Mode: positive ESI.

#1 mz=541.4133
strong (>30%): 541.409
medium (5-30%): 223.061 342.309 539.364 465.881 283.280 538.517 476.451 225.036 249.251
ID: Unknown. Elutes at 8.6 min.

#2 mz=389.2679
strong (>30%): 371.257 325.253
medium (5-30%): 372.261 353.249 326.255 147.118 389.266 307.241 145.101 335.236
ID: Composition C24H37O4+; not identified further. Likely class: Steroids and steroid derivatives. Elutes at 5.1 min.
Assigned peaks: m/z 389.266 C24H37O4+ precursor; m/z 371.257 C24H35O3+ (H2O lost); m/z 353.249 C24H33O2+ (2 H2O lost); m/z 335.236 C24H31O+ (3 H2O lost); m/z 325.253 C23H33O+ (CH2O2 + H2O lost); m/z 307.241 C23H31+ (CH6O4 lost); m/z 145.101 C11H13+

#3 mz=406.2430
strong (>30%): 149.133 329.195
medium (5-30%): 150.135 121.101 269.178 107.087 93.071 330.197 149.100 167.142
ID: Ion C19H36NO8+, likely [M+NH4]+ of C19H32O8; structure open. Likely class: Carboxylic acids and derivatives. Elutes at 5.2 min.
Assigned peaks: m/z 329.195 C17H29O6+ (C2H7NO2 lost); m/z 269.178 C18H23NO+•; m/z 167.142 C11H19O+; m/z 149.133 C11H17+; m/z 121.101 C9H13+

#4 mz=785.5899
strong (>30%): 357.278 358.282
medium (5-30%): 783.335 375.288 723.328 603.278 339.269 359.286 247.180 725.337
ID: Composition C48H81O8+; not identified further. Likely class: Steroids and steroid derivatives. Elutes at 5.4 min.
Assigned peaks: m/z 375.288 C24H39O3+; m/z 357.278 C24H37O2+; m/z 339.269 C24H35O+

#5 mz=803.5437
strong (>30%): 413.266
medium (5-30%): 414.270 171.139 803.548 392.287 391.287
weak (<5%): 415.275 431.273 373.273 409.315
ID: Composition C48H76NaO8+; not identified further. Likely class: Steroids and steroid derivatives. Elutes at 5.1 min.
Assigned peaks: m/z 803.548 C48H76NaO8+ precursor; m/z 171.139 C10H19O2+

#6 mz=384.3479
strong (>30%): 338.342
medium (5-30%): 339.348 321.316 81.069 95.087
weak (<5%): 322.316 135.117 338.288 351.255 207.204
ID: Composition C23H46NO3+; not identified further. Elutes at 7.7 min.
Assigned peaks: m/z 338.342 C22H44NO+ (CH2O2 lost); m/z 321.316 C22H41O+ (CH5NO2 lost); m/z 135.117 C10H15+; m/z 81.069 C6H9+

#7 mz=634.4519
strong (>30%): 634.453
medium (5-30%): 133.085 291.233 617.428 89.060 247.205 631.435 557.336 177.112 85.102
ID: Composition C33H64NO10+; not identified further. Likely class: Phenol ethers. Elutes at 6.4 min.
Assigned peaks: m/z 634.453 C33H64NO10+ precursor; m/z 617.428 C33H61O10+ (NH3 lost); m/z 291.233 C19H31O2+; m/z 247.205 C17H27O+; m/z 89.060 C4H9O2+; m/z 85.102 C6H13+

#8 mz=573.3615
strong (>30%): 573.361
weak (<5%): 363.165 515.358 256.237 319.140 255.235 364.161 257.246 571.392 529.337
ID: Ion C28H54NaO10+, likely [M+Na]+ of C28H54O10; structure open. Elutes at 6.9 min.
Structure candidates for C28H54O10 [M+Na]+, most likely first: CCCCCCCCCCCCCC(=O)OCCOCCOCCOCCOCCOCCOCC(=O)O (in silico) 0.22; none of these 0.78
Assigned peaks: m/z 573.361 C28H54NaO10+ precursor; m/z 515.358 C28H51O8+ (H3NaO2 lost); m/z 363.165 C16H27O9+; m/z 319.140 C14H23O8+; m/z 257.246 C16H33O2+

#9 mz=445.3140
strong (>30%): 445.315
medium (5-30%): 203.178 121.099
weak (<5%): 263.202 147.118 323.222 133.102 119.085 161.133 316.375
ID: Ion C22H46NaO7+, likely [M+Na]+ of C22H46O7; structure open. Likely class: Organooxygen compounds. This ion alone may not settle the call. Elutes at 5.8 min.
Assigned peaks: m/z 445.315 C22H46NaO7+ precursor; m/z 161.133 C12H17+; m/z 147.118 C11H15+; m/z 119.085 C9H11+

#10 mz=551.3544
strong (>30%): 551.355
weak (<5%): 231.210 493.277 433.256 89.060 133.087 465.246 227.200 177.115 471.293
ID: Ion C29H52NaO8+, likely [M+Na]+ of C29H52O8; structure open. This ion alone may not settle the call. Elutes at 6.4 min.
Assigned peaks: m/z 551.355 C29H52NaO8+ precursor; m/z 493.277 C25H42NaO8+ (C4H10 lost); m/z 465.246 C23H38NaO8+ (C6H14 lost); m/z 433.256 C23H38NaO6+; m/z 231.210 C17H27+; m/z 227.200 C14H27O2+

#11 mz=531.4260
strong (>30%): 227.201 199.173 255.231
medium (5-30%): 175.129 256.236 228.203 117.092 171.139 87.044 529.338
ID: Composition C30H59O7+; not identified further. Elutes at 8.8 min.
Assigned peaks: m/z 255.231 C16H31O2+; m/z 227.201 C14H27O2+; m/z 171.139 C10H19O2+; m/z 117.092 C6H13O2+; m/z 87.044 C4H7O2+

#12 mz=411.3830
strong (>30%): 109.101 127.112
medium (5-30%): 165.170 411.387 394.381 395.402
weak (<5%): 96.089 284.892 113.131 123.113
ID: Composition C26H51O3+; not identified further. Likely class: Fatty Acyls. Elutes at 8.4 min.
Assigned peaks: m/z 127.112 C8H15O+; m/z 113.131 C8H17+; m/z 109.101 C8H13+

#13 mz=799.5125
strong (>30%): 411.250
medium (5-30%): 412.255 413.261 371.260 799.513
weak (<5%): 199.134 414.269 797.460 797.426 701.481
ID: Composition C48H72NaO8+; not identified further. Likely class: Steroids and steroid derivatives. Elutes at 5.1 min.
Assigned peaks: m/z 799.513 C48H72NaO8+ precursor; m/z 371.260 C24H35O3+

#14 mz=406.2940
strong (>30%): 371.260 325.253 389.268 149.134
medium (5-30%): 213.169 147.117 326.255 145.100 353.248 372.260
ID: Ion C24H40NO4+, likely [M+NH4]+ of C24H36O4; structure open. Likely class: Steroids and steroid derivatives. Elutes at 5.1 min.
Structure candidates for C24H36O4 [M+NH4]+, most likely first: 3,12-Diketocholanic acid, CC(CCC(=O)O)C1CCC2C3CCC4CC(=O)CCC4(C)C3CC(=O)C12C 0.40; 3,7-Diketocholanic acid, CC(CCC(=O)O)C1CCC2C3C(=O)CC4CC(=O)CCC4(C)C3CCC12C 0.03; none of these 0.57
Assigned peaks: m/z 389.268 C24H37O4+ (NH3 lost); m/z 371.260 C24H35O3+ (H2O + NH3 lost); m/z 353.248 C24H33O2+ (2 H2O + NH3 lost); m/z 325.253 C23H33O+ (CH7NO3 lost); m/z 147.117 C11H15+; m/z 145.100 C11H13+

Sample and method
Organism: Homo sapiens
Mass spectrometer: maXis
Study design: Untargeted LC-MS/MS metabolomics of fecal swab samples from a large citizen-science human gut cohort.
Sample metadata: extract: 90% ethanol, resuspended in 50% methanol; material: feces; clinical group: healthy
Study: AmericanGut3K dataset
